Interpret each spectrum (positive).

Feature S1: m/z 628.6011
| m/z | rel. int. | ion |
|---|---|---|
| 628.6003 | 999 | C42H78NO2+ (precursor) |
| 262.2532 | 189 | C18H32N+ |
| 264.2679 | 161 | C18H34N+ |
| 610.5909 | 68 | C42H76NO+ |
| 282.2766 | 29 |  |
| 593.5413 | 29 |  |
| 598.6002 | 26 |  |
| 280.2629 | 20 | C18H34NO+ |
| 611.5581 | 17 |  |
| 250.2527 | 14 | C17H32N+ |
| 329.2961 | 13 |  |
| 339.2846 | 12 |  |
| 411.3474 | 12 |  |
| 252.2659 | 10 |  |
| 593.5149 | 9 |  |
| 328.2877 | 9 |  |
| 341.2915 | 9 |  |
| 383.3277 | 6 |  |
Which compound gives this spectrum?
Ion formula C42H78NO2+; adduct and structure open. tR 8.1 min.

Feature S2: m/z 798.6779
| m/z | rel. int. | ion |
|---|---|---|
| 780.6693 | 999 | C47H90NO7+ |
| 798.6740 | 570 | C47H92NO8+ (precursor) |
| 618.6165 | 466 | C41H80NO2+ |
| 264.2679 | 166 | C18H34N+ |
| 600.6050 | 125 | C41H78NO+ |
| 636.6232 | 70 |  |
| 250.2521 | 49 | C17H32N+ |
Best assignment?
Level 4: C47H91NO8 | [M+H]+. tR 8.1 min.

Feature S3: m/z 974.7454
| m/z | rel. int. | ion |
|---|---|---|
| 974.7498 | 999 | C54H104NO13+ (precursor) |
| 956.7392 | 701 | C54H102NO12+ |
| 632.6338 | 527 | C42H82NO2+ |
| 650.6419 | 120 | C42H84NO3+ |
| 914.6671 | 89 | C51H94O13+• |
| 264.2693 | 85 | C18H34N+ |
| 614.6191 | 47 | C42H80NO+ |
| 282.2823 | 22 |  |
| 957.5938 | 22 |  |
What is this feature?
C54H104NO13+; most likely C54H103NO13 as [M+H]+. No structure assigned. Class: Sphingolipids. tR 8.1 min.

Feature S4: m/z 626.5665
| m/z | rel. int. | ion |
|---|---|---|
| 591.5320 | 999 | C38H71O4+ |
| 626.5693 | 548 | C38H76NO5+ (precursor) |
| 327.2892 | 428 | C20H39O3+ |
| 339.2886 | 374 | C21H39O3+ |
| 609.5466 | 92 | C38H73O5+ |
| 353.3030 | 59 | C22H41O3+ |
| 313.2730 | 54 | C19H37O3+ |
| 341.3063 | 40 |  |
Identity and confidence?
C38H76NO5+; most likely C38H72O5 as [M+NH4]+. No structure assigned. Class: Glycerolipids. tR 8.1 min.

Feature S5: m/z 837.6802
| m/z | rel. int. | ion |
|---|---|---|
| 837.6781 | 999 | C47H95N2NaO6P+ (precursor) |
| 778.6071 | 201 | C44H86NNaO6P+ |
| 654.6157 | 100 |  |
| 835.0019 | 6 |  |
Annotation?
[M+Na]+ of SM 42:1;O2, C47H95N2O6P. tR 8.2 min.

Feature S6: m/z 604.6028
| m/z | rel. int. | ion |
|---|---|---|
| 604.6009 | 999 | C40H78NO2+ (precursor) |
| 264.2688 | 486 | C18H34N+ |
| 586.5911 | 119 | C40H76NO+ |
| 282.2796 | 84 | C18H36NO+ |
| 252.2683 | 51 | C17H34N+ |
| 574.5925 | 34 | C39H76NO+ |
| 340.3576 | 18 |  |
Best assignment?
Ion formula C40H78NO2+; adduct and structure open. Class: Sphingolipids. tR 8.4 min.

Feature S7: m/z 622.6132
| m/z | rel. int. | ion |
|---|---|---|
| 604.6005 | 999 | C40H78NO2+ |
| 264.2681 | 558 | C18H34N+ |
| 622.6113 | 277 | C40H80NO3+ (precursor) |
| 586.5910 | 206 | C40H76NO+ |
| 282.2791 | 132 | C18H36NO+ |
| 252.2683 | 83 | C17H34N+ |
| 574.5905 | 56 | C39H76NO+ |
What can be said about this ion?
Lipid: Cer 18:1;O2/22:0 (C40H79NO3, [M+H]+). tR 8.4 min.

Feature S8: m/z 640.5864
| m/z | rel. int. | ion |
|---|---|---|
| 605.5486 | 999 | C39H73O4+ |
| 341.3050 | 563 | C21H41O3+ |
| 339.2896 | 549 | C21H39O3+ |
| 640.5866 | 400 | C39H78NO5+ (precursor) |
| 623.5610 | 86 | C39H75O5+ |
What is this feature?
DG 18:0_18:1, C39H74O5, [M+NH4]+; diacylglycerol by its class-specific fragments. tR 8.4 min.

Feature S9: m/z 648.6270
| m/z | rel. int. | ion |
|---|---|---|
| 630.6171 | 999 | C42H80NO2+ |
| 264.2691 | 398 | C18H34N+ |
| 648.6276 | 306 | C42H82NO3+ (precursor) |
| 612.6082 | 136 | C42H78NO+ |
| 282.2798 | 73 | C18H36NO+ |
| 252.2683 | 45 | C17H34N+ |
Identity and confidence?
[M+H]+ of Cer 18:1;O2/24:1, C42H81NO3 (rule-based lipid annotation). tR 8.4 min.

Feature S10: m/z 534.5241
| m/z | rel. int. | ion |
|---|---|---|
| 534.5226 | 999 | C35H68NO2+ (precursor) |
| 264.2685 | 633 | C18H34N+ |
| 516.5091 | 101 |  |
| 282.2759 | 86 |  |
| 252.2667 | 50 | C17H34N+ |
| 517.4180 | 33 |  |
| 504.5152 | 25 | C34H66NO+ |
| 331.2136 | 21 |  |
Identity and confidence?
Level 3: Cer 18:1;O2/17:0 | C35H69NO3 | [M+H-H2O]+. tR 8.5 min.

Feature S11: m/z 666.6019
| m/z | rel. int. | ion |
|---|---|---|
| 631.5639 | 999 | C41H75O4+ |
| 367.3179 | 221 | C23H43O3+ |
| 339.2876 | 217 | C21H39O3+ |
| 648.6303 | 142 |  |
| 369.3371 | 95 | C23H45O3+ |
| 649.5818 | 62 |  |
| 341.3029 | 61 | C21H41O3+ |
| 365.3056 | 52 | C23H41O3+ |
| 607.6251 | 32 |  |
Which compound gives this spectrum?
diacylglycerol; DG 38:2; C41H76O5; [M+NH4]+. tR 8.5 min.

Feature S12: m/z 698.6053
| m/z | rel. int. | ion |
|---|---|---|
| 369.3512 | 999 | C27H45+ |
| 698.6061 | 877 | C45H80NO4+ (precursor) |
| 663.5708 | 110 | C45H75O3+ |
| 295.2255 | 77 | C18H31O3+ |
| 161.1319 | 33 |  |
What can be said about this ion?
C45H80NO4+; most likely C45H76O4 as [M+NH4]+. No structure assigned. Class: Steroids and steroid derivatives. tR 8.5 min.

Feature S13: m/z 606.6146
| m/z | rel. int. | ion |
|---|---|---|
| 606.6177 | 999 | C40H80NO2+ (precursor) |
| 588.6064 | 213 | C40H78NO+ |
| 266.2842 | 175 | C18H36N+ |
| 340.3565 | 65 | C22H46NO+ |
| 284.2926 | 31 | C18H38NO+ |
Annotation?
Ion formula C40H80NO2+; adduct and structure open. Class: Sphingolipids. tR 8.6 min.
Possible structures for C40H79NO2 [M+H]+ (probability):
- 43% N-[(E,2S,3R)-3-hydroxyoctadec-4-en-2-yl]docosanamide, CCCCCCCCCCCCCC=CC(O)C(C)NC(=O)CCCCCCCCCCCCCCCCCCCCC
- 3% CCCCCCCCCCCCCC=CC(O)CCNC(=O)CCCCCCCCCCCCCCCCCCCCC (in silico)
- 3% CCCCCCCCCCCCCC=CCC(CO)NC(=O)CCCCCCCCCCCCCCCCCCCCC (in silico)
- 51% other

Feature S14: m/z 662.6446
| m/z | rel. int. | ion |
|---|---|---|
| 644.6311 | 999 | C43H82NO2+ |
| 662.6396 | 291 | C43H84NO3+ (precursor) |
| 264.2676 | 259 | C18H34N+ |
| 278.2844 | 104 | C19H36N+ |
| 626.6234 | 102 | C43H80NO+ |
| 282.2797 | 41 | C18H36NO+ |
| 462.3622 | 33 |  |
Best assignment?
Ion formula C43H84NO3+; adduct and structure open. Class: Sphingolipids. tR 8.6 min.

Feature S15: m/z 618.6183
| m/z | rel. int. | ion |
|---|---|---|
| 618.6162 | 999 | C41H80NO2+ (precursor) |
| 264.2682 | 355 | C18H34N+ |
| 600.6061 | 116 | C41H78NO+ |
| 250.2525 | 103 | C17H32N+ |
| 282.2787 | 54 | C18H36NO+ |
| 252.2673 | 36 | C17H34N+ |
| 588.6041 | 25 | C40H78NO+ |
| 268.2641 | 16 | C17H34NO+ |
| 354.3709 | 13 |  |
Which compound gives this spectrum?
Ion formula C41H80NO2+; adduct and structure open. Class: Sphingolipids. tR 8.6 min.

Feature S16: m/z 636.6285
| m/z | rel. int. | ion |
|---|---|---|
| 618.6155 | 999 | C41H80NO2+ |
| 264.2679 | 422 | C18H34N+ |
| 636.6258 | 280 | C41H82NO3+ (precursor) |
| 600.6071 | 200 | C41H78NO+ |
| 250.2529 | 179 | C17H32N+ |
| 282.2789 | 90 | C18H36NO+ |
| 588.6051 | 52 | C40H78NO+ |
| 252.2684 | 52 | C17H34N+ |
| 268.2620 | 31 |  |
Annotation?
[M+H]+ of Cer 41:1;O2, C41H81NO3 (rule-based lipid annotation). tR 8.7 min.

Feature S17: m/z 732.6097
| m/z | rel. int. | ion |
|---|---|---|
| 732.6062 | 999 | C45H82NO6+ (precursor) |
| 184.0708 | 218 |  |
| 573.4906 | 158 | C37H65O4+ |
| 715.5782 | 94 |  |
| 411.3459 | 89 | C25H47O4+ |
| 633.6391 | 77 |  |
| 697.5692 | 75 |  |
| 435.3409 | 68 |  |
| 433.3330 | 65 | C27H45O4+ |
| 714.6964 | 52 |  |
| 437.3614 | 51 | C27H49O4+ |
| 730.2483 | 42 |  |
| 461.3651 | 37 | C29H49O4+ |
| 435.3629 | 37 |  |
| 599.5074 | 34 |  |
| 521.4658 | 31 |  |
| 339.2932 | 31 | C24H37N+• |
| 615.6217 | 29 |  |
| 361.3163 | 26 |  |
| 337.2683 | 25 |  |
| 385.3004 | 23 |  |
| 337.2824 | 22 |  |
| 547.3397 | 21 |  |
| 177.1123 | 20 |  |
| 264.2655 | 19 |  |
| 547.3279 | 18 |  |
| 715.6418 | 16 |  |
| 287.2404 | 15 |  |
Identity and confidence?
Precursor ion composition C45H82NO6+; no structure assigned. tR 8.7 min.

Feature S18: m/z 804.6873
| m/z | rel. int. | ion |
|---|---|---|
| 804.6826 | 999 | C46H95NO7P+ (precursor) |
| 184.0728 | 125 | C5H15NO4P+ |
| 621.4843 | 22 | C34H70O7P+ |
| 745.4728 | 19 |  |
| 414.2653 | 15 |  |
| 413.2637 | 13 | C19H42O7P+ |
| 100.1123 | 10 | C6H14N+ |
| 663.6268 | 6 | C43H83O4+ |
| 802.1012 | 6 |  |
| 705.4944 | 5 |  |
Annotation?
ether phosphatidylcholine; PC O-38:0; C46H94NO7P; [M+H]+. tR 8.7 min.

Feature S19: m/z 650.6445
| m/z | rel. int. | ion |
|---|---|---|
| 632.6310 | 999 | C42H82NO2+ |
| 264.2681 | 463 | C18H34N+ |
| 614.6223 | 271 | C42H80NO+ |
| 650.6415 | 254 | C42H84NO3+ (precursor) |
| 282.2792 | 152 | C18H36NO+ |
| 252.2686 | 92 | C17H34N+ |
| 602.6223 | 71 | C41H80NO+ |
| 368.3890 | 39 |  |
Best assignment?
ceramide; Cer 18:1;O2/24:0; C42H83NO3; [M+H]+. tR 8.8 min.

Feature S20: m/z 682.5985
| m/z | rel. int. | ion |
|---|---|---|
| 682.5983 | 999 | C41H80NO6+ (precursor) |
| 385.3457 | 342 |  |
| 409.3305 | 314 | C25H45O4+ |
| 383.3172 | 267 | C23H43O4+ |
| 664.6578 | 266 |  |
| 577.5185 | 243 | C37H69O4+ |
| 437.3622 | 68 | C27H49O4+ |
| 367.3340 | 68 | C27H43+ |
| 523.4653 | 50 |  |
| 381.2993 | 45 | C23H41O4+ |
| 549.4855 | 43 | C35H65O4+ |
| 672.6223 | 42 |  |
| 665.4520 | 41 |  |
| 646.6454 | 38 |  |
| 609.3922 | 34 |  |
| 411.3428 | 31 |  |
| 465.3901 | 28 |  |
| 265.2541 | 22 | C18H33O+ |
| 665.5484 | 20 |  |
| 605.5405 | 20 |  |
| 495.4441 | 20 | C31H59O4+ |
| 282.2802 | 20 | C18H36NO+ |
| 665.4799 | 17 |  |
| 647.5711 | 17 |  |
| 553.3401 | 16 |  |
| 339.2898 | 15 | C21H39O3+ |
| 300.2866 | 14 |  |
| 411.3595 | 13 |  |
Best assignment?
triacylglycerol; TG 38:1; C41H76O6; [M+NH4]+. tR 8.8 min.

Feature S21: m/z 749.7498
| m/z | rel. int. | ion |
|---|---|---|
| 632.6309 | 999 | C42H82NO2+ |
| 650.6424 | 288 | C42H84NO3+ |
| 264.2680 | 195 | C18H34N+ |
| 749.7466 | 194 | C48H97N2O3+ (precursor) |
| 614.6221 | 129 |  |
| 282.2784 | 43 | C18H36NO+ |
| 602.6221 | 30 |  |
What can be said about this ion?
[M+NH4]+ of Cer 48:2;O2, C48H93NO3. tR 8.8 min.

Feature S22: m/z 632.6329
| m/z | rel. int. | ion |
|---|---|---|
| 632.6318 | 999 | C42H82NO2+ (precursor) |
| 264.2682 | 519 | C18H34N+ |
| 614.6229 | 195 | C42H80NO+ |
| 282.2793 | 127 | C18H36NO+ |
| 252.2685 | 78 | C17H34N+ |
| 602.6229 | 55 | C41H80NO+ |
| 368.3885 | 31 | C24H50NO+ |
Identity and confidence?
Ion formula C42H82NO2+; adduct and structure open. Class: Sphingolipids. tR 8.9 min.

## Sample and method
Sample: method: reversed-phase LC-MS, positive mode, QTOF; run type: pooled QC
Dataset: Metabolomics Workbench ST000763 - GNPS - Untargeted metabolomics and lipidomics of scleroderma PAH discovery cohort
